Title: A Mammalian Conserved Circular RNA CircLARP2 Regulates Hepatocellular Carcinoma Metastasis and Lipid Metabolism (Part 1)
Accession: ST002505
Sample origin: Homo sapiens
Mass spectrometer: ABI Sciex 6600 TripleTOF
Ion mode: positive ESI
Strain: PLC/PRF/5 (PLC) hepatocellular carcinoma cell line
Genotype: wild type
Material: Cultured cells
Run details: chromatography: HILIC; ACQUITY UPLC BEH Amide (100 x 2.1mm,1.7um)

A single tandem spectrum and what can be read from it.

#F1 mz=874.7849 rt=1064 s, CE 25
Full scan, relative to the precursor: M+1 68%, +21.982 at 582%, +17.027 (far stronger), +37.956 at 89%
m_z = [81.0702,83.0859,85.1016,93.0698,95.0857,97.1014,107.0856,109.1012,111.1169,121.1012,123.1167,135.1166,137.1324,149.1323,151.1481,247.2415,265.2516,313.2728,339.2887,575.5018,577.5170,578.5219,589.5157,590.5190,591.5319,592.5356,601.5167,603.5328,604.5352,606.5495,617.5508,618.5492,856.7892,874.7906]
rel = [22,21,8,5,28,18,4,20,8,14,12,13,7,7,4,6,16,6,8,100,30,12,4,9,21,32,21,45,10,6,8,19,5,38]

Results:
F1 (874.7849): [M+NH4]+ of TG 52:3, C55H100O6 (rule-based lipid annotation).
Peaks: 874.7906 precursor; 617.5508 C40H73O4+; 575.5018 C37H67O4+; 339.2887 C21H39O3+; 313.2728 C19H37O3+; 247.2415 C18H31+; 151.1481 C11H19+; 149.1323 C11H17+; 137.1324 C10H17+; 135.1166 C10H15+; 123.1167 C9H15+; 121.1012 C9H13+; 111.1169 C8H15+; 109.1012 C8H13+; 107.0856 C8H11+; 97.1014 C7H13+; 95.0857 C7H11+; 93.0698 C7H9+; 85.1016 C6H13+; 83.0859 C6H11+; 81.0702 C6H9+
